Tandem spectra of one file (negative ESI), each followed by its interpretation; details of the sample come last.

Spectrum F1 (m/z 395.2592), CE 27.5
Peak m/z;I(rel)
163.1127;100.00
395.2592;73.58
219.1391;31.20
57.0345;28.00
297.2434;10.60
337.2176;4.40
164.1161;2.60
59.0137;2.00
C26H35O3-; most likely C26H36O3 as [M-H]-. No structure assigned. (p = 1.00).

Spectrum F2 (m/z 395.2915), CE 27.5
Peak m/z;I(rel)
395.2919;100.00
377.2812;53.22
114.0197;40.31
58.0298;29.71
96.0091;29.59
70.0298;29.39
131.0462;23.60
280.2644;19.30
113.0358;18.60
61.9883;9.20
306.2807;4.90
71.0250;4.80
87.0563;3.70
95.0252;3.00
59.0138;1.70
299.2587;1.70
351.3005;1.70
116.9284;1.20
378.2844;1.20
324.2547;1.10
Ion formula C22H39N2O4-; adduct and structure open. (p = 1.00).

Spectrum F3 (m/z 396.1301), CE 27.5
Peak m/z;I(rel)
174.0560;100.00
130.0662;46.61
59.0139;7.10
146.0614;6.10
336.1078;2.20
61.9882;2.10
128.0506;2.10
C18H22NO9-; most likely C16H19NO7 as [M+CH3COO]-. No structure assigned. Likely class: Indoles and derivatives. (p = 0.99).
Possible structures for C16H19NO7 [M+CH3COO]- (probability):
1-DL-(Indole-3-acetyl)-myo-inositol, O=C(Cc1c[nH]c2ccccc12)OC1C(O)C(O)C(O)C(O)C1O (42%)
Iaa-glucose, O=C(Cc1c[nH]c2ccccc12)OC1OC(CO)C(O)C(O)C1O (14%)
O=CC(O)C(O)C(O)C(O)COC(=O)Cc1c[nH]c2ccccc12 (4%)
not listed (40%)

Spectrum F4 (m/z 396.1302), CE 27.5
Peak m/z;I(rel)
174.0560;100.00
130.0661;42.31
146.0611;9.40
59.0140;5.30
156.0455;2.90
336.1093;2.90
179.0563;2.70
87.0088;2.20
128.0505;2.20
C18H22NO9-; most likely C16H19NO7 as [M+CH3COO]-. No structure assigned. Likely class: Indoles and derivatives. (p = 0.99).
Possible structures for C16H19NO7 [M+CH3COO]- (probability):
1-DL-(Indole-3-acetyl)-myo-inositol, O=C(Cc1c[nH]c2ccccc12)OC1C(O)C(O)C(O)C(O)C1O (42%)
Iaa-glucose, O=C(Cc1c[nH]c2ccccc12)OC1OC(CO)C(O)C(O)C1O (14%)
O=CC(O)C(O)C(O)C(O)COC(=O)Cc1c[nH]c2ccccc12 (4%)
not listed (40%)

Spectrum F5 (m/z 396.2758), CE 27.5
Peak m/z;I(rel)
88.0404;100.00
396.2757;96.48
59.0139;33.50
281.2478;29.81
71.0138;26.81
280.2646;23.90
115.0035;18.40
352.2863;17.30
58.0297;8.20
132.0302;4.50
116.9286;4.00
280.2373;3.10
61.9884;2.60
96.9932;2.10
Ion formula C22H38NO5-; adduct and structure open. Likely class: Carboxylic acids and derivatives. (p = 0.99).

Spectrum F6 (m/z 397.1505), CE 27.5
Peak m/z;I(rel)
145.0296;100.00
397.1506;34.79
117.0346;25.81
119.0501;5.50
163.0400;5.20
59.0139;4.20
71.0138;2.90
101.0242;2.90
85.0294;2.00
C19H25O9-; most likely C19H26O9 as [M-H]-. No structure assigned. (p = 0.99).

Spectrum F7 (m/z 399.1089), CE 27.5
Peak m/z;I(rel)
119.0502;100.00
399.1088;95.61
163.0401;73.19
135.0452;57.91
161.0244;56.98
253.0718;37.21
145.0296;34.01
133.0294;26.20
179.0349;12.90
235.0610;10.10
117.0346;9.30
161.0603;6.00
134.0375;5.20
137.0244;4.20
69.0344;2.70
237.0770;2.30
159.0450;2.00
Ion formula C21H19O8-; adduct and structure open. (p = 1.00).

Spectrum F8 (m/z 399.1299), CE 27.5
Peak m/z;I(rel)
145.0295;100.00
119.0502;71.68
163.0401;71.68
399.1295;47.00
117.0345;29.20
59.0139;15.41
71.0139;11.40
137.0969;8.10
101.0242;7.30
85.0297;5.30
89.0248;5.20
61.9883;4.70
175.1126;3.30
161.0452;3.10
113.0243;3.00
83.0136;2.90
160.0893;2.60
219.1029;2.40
C18H23O10-; most likely C18H24O10 as [M-H]-. No structure assigned. (p = 0.99).

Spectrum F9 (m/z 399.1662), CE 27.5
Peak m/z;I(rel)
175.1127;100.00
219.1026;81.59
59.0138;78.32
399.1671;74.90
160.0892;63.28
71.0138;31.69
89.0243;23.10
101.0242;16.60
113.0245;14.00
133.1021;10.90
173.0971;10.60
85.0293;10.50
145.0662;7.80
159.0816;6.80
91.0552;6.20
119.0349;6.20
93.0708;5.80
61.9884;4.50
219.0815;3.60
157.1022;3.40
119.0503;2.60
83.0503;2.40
C19H28O9, [M-H]-: Hexose + or an isomer (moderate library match). CC1=CC(=O)CC(C)(C)C1(O)C=CC(=O)COC1OC(CO)C(O)C(O)C1O. Belongs to Lipids and lipid-like molecules / Fatty Acyls.

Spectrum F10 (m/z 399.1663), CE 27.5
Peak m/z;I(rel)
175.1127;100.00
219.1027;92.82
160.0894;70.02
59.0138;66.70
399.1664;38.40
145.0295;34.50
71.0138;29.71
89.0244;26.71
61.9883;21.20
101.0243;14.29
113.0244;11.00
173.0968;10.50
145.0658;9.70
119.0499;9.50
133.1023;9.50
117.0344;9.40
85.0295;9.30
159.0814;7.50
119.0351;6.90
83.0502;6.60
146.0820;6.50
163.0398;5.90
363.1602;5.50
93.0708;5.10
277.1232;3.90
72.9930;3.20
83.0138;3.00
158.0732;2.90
Ion formula C19H27O9-; adduct and structure open. (p = 1.00).

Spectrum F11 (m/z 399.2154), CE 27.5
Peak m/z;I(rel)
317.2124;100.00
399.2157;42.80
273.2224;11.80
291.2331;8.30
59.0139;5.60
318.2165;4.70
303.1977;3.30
Unknown.

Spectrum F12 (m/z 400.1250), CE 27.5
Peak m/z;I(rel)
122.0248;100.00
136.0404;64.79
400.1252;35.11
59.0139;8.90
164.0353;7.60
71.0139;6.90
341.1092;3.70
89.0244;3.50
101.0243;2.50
Tentative composition C17H22NO10-. (p = 0.61).

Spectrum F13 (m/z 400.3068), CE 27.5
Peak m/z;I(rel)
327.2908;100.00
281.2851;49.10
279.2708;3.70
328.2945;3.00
Ion formula C22H42NO5-; adduct and structure open. (p = 0.97).
Possible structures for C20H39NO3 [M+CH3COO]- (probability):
N-octadecanoyl-glycine, CCCCCCCCCCCCCCCCCC(=O)NCC(=O)O (11%)
not listed (89%)

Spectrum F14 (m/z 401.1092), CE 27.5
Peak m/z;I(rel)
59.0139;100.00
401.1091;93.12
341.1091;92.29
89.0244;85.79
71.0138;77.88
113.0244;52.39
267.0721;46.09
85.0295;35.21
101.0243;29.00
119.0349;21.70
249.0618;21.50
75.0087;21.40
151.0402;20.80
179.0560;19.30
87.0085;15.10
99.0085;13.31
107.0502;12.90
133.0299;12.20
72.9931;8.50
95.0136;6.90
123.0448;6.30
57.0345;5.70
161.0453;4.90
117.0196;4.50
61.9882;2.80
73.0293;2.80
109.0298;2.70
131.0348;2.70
Ion formula C17H21O11-; adduct and structure open. (p = 0.99).

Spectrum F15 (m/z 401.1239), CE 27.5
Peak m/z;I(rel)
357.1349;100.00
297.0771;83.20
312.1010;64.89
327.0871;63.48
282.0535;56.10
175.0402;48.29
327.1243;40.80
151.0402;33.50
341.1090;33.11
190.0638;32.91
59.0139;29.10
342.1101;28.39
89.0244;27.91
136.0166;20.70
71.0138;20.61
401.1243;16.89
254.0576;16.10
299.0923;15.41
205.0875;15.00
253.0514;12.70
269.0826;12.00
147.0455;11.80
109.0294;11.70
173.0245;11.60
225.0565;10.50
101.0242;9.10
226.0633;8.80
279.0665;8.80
Ion formula C21H21O8-; adduct and structure open. (p = 1.00).

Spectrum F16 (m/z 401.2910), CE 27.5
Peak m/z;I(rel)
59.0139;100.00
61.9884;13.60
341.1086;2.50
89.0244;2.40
Ion formula C22H41O6-; adduct and structure open. (p = 0.91).

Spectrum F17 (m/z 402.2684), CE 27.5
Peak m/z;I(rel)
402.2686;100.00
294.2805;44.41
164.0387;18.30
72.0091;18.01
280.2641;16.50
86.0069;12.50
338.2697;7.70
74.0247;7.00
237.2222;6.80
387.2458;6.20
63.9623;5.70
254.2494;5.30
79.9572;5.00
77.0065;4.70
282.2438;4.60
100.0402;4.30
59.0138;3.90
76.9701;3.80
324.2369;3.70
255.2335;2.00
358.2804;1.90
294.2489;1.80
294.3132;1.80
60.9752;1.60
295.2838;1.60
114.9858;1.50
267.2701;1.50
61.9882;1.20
C21H40NO4S-; most likely C21H41NO4S as [M-H]-. No structure assigned. Likely class: Carboxylic acids and derivatives. (p = 0.99).

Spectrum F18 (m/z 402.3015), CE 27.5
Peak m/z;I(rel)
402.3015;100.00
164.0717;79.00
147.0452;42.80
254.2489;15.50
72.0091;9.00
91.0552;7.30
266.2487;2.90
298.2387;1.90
Phe-C16:0, CCCCCCCCCCCCCCCC(=O)NC(Cc1ccccc1)C(=O)O or a close isomer (C25H41NO3, [M-H]-). Likely class: Carboxylic acids and derivatives. (p = 0.95).
Possible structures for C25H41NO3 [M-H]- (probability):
Phe-C16:0, CCCCCCCCCCCCCCCC(=O)NC(Cc1ccccc1)C(=O)O (95%)
not listed (5%)

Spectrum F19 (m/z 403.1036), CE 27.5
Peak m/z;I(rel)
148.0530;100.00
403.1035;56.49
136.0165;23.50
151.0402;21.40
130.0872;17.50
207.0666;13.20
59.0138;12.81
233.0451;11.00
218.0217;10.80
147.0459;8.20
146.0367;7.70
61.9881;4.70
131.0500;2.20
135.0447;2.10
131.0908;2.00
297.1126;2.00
C20H19O9-; most likely C20H20O9 as [M-H]-. No structure assigned. (p = 0.98).
Possible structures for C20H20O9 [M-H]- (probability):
COc1cc(C2OC(c3ccc(O)c(OC)c3)C(C(=O)O)C2C(=O)O)ccc1O (21%)
not listed (79%)

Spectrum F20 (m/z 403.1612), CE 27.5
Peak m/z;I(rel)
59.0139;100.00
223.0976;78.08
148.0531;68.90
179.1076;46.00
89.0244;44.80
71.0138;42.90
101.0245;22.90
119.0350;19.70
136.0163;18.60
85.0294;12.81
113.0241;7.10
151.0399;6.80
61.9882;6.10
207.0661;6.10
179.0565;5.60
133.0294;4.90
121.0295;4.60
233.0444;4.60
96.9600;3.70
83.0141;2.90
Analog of 12:4+3O fatty acyl hexoside (O=C(O)CC1CCC(=O)C1CC=CCCOC1OC(CO)C(O)C(O)C1O); mass difference +15.9949, +O. Likely C18H28O10, observed as [M-H]-. The link is tentative.

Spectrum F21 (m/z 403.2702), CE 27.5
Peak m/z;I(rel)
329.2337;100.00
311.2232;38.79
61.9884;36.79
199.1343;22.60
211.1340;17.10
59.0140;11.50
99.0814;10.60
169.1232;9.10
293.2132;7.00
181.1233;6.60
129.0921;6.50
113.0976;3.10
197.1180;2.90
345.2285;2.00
Ion formula C21H39O7-; adduct and structure open. (p = 1.00).

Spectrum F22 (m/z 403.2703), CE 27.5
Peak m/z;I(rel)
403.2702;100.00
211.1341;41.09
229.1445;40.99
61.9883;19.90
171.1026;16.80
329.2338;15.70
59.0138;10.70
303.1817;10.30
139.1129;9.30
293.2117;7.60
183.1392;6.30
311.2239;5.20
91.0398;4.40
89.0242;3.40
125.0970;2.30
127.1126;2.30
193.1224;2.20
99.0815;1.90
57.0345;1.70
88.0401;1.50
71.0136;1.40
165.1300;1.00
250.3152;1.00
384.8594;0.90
Ion formula C21H39O7-; adduct and structure open. (p = 1.00).

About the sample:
Species named by the depositors: Zea mays
MS platform: Q Exactive
Project: Reference metabolome of Zea mays, several tissues, redundant spectra removed
